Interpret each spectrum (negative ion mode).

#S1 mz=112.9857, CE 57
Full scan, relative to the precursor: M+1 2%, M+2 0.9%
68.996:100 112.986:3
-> The ion is C2F3O2-. May be an in-source fragment. RT = 1.1 min

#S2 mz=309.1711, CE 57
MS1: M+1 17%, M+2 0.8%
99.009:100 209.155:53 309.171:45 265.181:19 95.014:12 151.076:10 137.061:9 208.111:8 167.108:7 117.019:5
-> The ion is C17H25O5-. RT = 1.1 min

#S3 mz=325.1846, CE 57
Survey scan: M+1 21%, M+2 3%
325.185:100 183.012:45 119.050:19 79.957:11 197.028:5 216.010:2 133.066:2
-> Ion C18H29O3S-, likely [M-H]- of C18H30O3S; structure open. Class: Benzene and substituted derivatives. RT = 1.1 min.
Possible structures for C18H30O3S [M-H]- (probability): 4-dodecan-3-ylbenzenesulfonic acid, CCCCCCCCCC(CC)c1ccc(S(=O)(=O)O)cc1 (0.14); 2-dodecan-3-ylbenzenesulfonic acid, CCCCCCCCCC(CC)c1ccccc1S(=O)(=O)O (0.05); 4-dodecan-2-ylbenzenesulfonic acid, CCCCCCCCCCC(C)c1ccc(S(=O)(=O)O)cc1 (0.05); none of these (0.76)

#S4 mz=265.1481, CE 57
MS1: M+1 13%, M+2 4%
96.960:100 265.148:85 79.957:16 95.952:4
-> [M-H]- of C12H26O4S: Dodecyl sulfate, CCCCCCCCCCCCOS(=O)(=O)O, or an isomer much like it. Class: Organic sulfuric acids and derivatives. RT = 1.1 min.
Possible structures for C12H26O4S [M-H]- (probability): Dodecyl sulfate, CCCCCCCCCCCCOS(=O)(=O)O (0.91); none of these (0.09)

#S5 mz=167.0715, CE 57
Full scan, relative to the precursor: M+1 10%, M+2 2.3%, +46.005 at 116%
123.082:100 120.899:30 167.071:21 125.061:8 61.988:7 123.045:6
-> Ion C9H11O3-, likely [M-H]- of C9H12O3; structure open. RT = 1.3 min

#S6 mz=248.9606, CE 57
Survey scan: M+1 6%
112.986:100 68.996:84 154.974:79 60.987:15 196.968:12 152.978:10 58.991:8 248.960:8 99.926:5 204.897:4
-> The ion is C4F6NaO4-. Another ion of the same compound would help confirm this. RT = 1.3 min

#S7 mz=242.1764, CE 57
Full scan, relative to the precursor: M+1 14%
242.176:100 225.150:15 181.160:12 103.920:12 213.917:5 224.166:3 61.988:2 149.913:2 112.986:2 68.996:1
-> The ion is C13H24NO3-. Class: Fatty Acyls. RT = 1.3 min

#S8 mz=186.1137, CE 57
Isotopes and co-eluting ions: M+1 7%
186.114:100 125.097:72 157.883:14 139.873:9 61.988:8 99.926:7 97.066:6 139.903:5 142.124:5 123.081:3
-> The ion is C9H16NO3-. RT = 1.6 min

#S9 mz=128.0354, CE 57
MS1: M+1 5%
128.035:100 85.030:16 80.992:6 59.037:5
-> The ion is C5H6NO3-. RT = 1.6 min

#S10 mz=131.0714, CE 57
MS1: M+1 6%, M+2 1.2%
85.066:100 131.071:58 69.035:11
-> Fragment formulas: 85.066 C5H9O-, 69.035 C4H5O-. The ion is C6H11O3-. Class: Fatty Acyls. RT = 1.7 min

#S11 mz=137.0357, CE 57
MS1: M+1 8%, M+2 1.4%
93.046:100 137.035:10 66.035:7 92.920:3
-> Ion C6H5N2O2-, likely [M-H]- of C6H6N2O2; structure open. RT = 1.8 min.
Possible structures for C6H6N2O2 [M-H]- (probability): Urocanic acid, O=C(O)C=Cc1cnc[nH]1 (0.14); 2-aminonicotinic acid, Nc1ncccc1C(=O)O (0.06); 2-(2H-pyrimidin-5-ylidene)acetic acid, O=C(O)C=C1C=NCN=C1 (0.05); 1H-1,4-diazepine-2-carboxylic acid, O=C(O)C1=CN=CC=CN1 (0.04); none of these (0.71)

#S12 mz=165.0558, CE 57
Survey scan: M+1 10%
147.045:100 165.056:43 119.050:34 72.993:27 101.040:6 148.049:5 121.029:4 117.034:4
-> [M-H]-, C9H10O3, c1(CC(O)C(=O)O)ccccc1, 3-phenyllactic acid [level 2] Isomers are not excluded. (Phenylpropanoids and polyketides > Phenylpropanoic acids). RT = 1.9 min

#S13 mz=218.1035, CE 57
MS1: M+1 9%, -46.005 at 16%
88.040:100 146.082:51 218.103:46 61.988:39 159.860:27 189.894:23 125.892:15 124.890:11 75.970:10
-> The ion is C9H16NO5-. RT = 3.3 min

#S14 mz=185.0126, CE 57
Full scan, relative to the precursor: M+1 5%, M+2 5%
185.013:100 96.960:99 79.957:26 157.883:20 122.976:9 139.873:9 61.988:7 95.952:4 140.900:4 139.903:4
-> Main product ions: 122.976 C2H3O4S-, 96.960 HO4S-. Ion C4H9O6S-, likely [M-H]- of C4H10O6S; structure open. Class: Organic sulfuric acids and derivatives. RT = 3.9 min.
Possible structures for C4H10O6S [M-H]- (probability): 2-(2-hydroxyethoxy)ethyl hydrogen sulfate, O=S(=O)(O)OCCOCCO (in silico) (0.20); none of these (0.80)

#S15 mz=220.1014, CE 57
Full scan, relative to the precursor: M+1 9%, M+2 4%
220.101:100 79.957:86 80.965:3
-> Ion C9H18NO3S-, likely [M-H]- of C9H19NO3S; structure open. RT = 5.7 min.
Possible structures for C9H19NO3S [M-H]- (probability): CAPS, O=S(=O)(O)CCCNC1CCCCC1 (0.46); C[N+]1(CCCS(=O)(=O)[O-])CCCCC1 (0.07); none of these (0.47)

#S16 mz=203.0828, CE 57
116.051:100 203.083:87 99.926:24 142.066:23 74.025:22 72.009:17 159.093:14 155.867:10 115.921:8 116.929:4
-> Assigned ions: 142.066 C10H8N-, 116.051 C8H6N-, 74.025 C2H4NO2-. Formula C11H12N2O2, ion [M-H]-. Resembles Tryptophan (NC(Cc1c[nH]c2ccccc12)C(=O)O) but not peak for peak; possibly an isomer. Class: Indoles and derivatives. RT = 6.8 min

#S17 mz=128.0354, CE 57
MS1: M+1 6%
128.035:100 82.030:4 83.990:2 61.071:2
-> The ion is C5H6NO3-. RT = 7.3 min

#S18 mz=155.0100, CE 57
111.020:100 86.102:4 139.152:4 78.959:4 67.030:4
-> Ion C5H3N2O4-, likely [M-H]- of C5H4N2O4; structure open. RT = 7.3 min.
Possible structures for C5H4N2O4 [M-H]- (probability): Orotic acid, O=C(O)c1cc(O)nc(O)n1 (0.33); none of these (0.67)

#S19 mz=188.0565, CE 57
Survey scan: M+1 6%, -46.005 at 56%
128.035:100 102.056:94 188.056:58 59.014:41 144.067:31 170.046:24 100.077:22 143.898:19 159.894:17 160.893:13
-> Neutral losses: C2H4O2 (acetic acid) to 128.035. C7H11NO5, seen as [M-H]-. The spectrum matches N-acetyl-dl-glutamic acid, OC(=O)CCC(NC(C)=O)C(=O)O (MSI level 2). Compound class: Organic acids and derivatives > Carboxylic acids and derivatives. RT = 7.7 min

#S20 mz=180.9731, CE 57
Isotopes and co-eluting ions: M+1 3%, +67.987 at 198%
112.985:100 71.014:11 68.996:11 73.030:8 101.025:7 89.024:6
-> Ion C3HF3NaO4-, likely [M-H+HCOONa]- of C2HF3O2; structure open. Class: Carboxylic acids and derivatives. Another ion of the same compound would help confirm this. RT = 7.7 min

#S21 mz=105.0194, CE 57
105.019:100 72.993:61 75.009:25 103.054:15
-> Ion C3H5O4-, likely [M-H]- of C3H6O4; structure open. RT = 8.2 min.
Possible structures for C3H6O4 [M-H]- (probability): Glyceric acid, O=C(O)C(O)CO (0.36); 2-(hydroxymethyl)oxirane-2,3-diol, OCC1(O)OC1O (0.10); 1,1,3-trihydroxypropan-2-one, O=C(CO)C(O)O (in silico) (0.05); none of these (0.49)

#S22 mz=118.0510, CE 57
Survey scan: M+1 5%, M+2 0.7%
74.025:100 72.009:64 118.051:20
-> Main product ions: 74.025 C2H4NO2-, 72.009 C2H2NO2-. The ion is C4H8NO3-. Class: Carboxylic acids and derivatives. RT = 8.2 min

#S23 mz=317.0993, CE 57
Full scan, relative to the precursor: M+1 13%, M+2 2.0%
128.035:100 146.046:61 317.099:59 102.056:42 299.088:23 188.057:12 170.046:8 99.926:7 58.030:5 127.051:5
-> Assigned ions: 299.088 C12H15N2O7-, 146.046 C5H8NO4-, 128.035 C5H6NO3-, 102.056 C4H8NO2-. Ion C12H17N2O8-, likely [M-H]- of C12H18N2O8; structure open. Class: Carboxylic acids and derivatives. RT = 8.4 min.
Possible structures for C12H18N2O8 [M-H]- (probability): CC(=O)NC(CCC(=O)NC(CCC(=O)O)C(=O)O)C(=O)O (in silico) (0.14); CC(=O)NC(CCC(=O)O)C(=O)NC(CCC(=O)O)C(=O)O (0.09); none of these (0.77)

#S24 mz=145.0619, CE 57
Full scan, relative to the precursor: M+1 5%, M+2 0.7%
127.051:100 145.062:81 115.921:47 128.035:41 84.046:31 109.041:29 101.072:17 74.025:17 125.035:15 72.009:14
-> C5H10N2O3, seen as [M-H]-. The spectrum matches Glutamine, OC(=N)CCC(N)C(=O)O (MSI level 2). Alternative with the same formula: Ala-gly (CC(N)C(O)=NCC(=O)O). (Carboxylic acids and derivatives). RT = 8.6 min

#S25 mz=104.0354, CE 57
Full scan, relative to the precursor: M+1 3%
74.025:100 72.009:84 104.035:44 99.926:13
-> Best structure, with high confidence: SERINE, NC(CO)C(=O)O (C3H7NO3, [M-H]-). Class: Carboxylic acids and derivatives. RT = 8.7 min.
Possible structures for C3H7NO3 [M-H]- (probability): SERINE, NC(CO)C(=O)O (0.92); none of these (0.08)

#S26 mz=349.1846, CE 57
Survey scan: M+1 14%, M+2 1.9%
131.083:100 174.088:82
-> Assigned ions: 174.088 C6H12N3O3-, 131.083 C5H11N2O2-. The ion is C12H25N6O6-. Class: Carboxylic acids and derivatives. RT = 8.7 min

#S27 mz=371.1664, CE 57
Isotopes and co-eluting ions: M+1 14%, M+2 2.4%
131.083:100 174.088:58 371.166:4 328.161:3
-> The ion is C12H24N6NaO6-. Another ion of the same compound would help confirm this. RT = 8.7 min

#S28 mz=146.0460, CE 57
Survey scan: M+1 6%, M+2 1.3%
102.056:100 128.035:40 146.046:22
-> Best structure, with high confidence: glutamic acid, NC(CCC(=O)O)C(=O)O (C5H9NO4, [M-H]-). Class: Carboxylic acids and derivatives. RT = 8.8 min.
Possible structures for C5H9NO4 [M-H]- (probability): glutamic acid, NC(CCC(=O)O)C(=O)O (0.96); none of these (0.04)

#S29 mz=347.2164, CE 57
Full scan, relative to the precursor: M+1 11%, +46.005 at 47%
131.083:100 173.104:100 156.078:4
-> The ion is C12H27N8O4-. Class: Carboxylic acids and derivatives. RT = 9.4 min

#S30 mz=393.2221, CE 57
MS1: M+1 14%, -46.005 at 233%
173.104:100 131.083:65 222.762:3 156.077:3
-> The ion is C13H29N8O6-. Another ion of the same compound would help confirm this. RT = 9.4 min

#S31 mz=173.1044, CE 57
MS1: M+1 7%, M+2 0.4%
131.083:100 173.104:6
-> The ion is C6H13N4O2-. Class: Carboxylic acids and derivatives. RT = 9.5 min

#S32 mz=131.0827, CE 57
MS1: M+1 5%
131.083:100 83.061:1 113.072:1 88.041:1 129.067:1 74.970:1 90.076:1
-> Fragments: 113.072 C5H9N2O-, 88.041 C3H6NO2-, 83.061 C4H7N2-. Ion C5H11N2O2-, likely [M-H]- of C5H12N2O2; structure open. Class: Carboxylic acids and derivatives. RT = 9.6 min.
Possible structures for C5H12N2O2 [M-H]- (probability): 2-(2-aminoethylamino)propanoic acid, CC(NCCN)C(=O)O (0.22); Ornithine, NCCCC(N)C(=O)O (0.14); none of these (0.64)

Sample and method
Species named by the depositors: Eggerthella lenta
Acquired on: Thermo Q Exactive HF hybrid Orbitrap
This injection: strain: 2243; material: Bacterial culture supernatant; time: 44; sample: R_2243_TP3i_1; chromatography: HILIC; ACQUITY UPLC BEH Amide (150 x 2.1mm,1.7um); time point: TP3
Data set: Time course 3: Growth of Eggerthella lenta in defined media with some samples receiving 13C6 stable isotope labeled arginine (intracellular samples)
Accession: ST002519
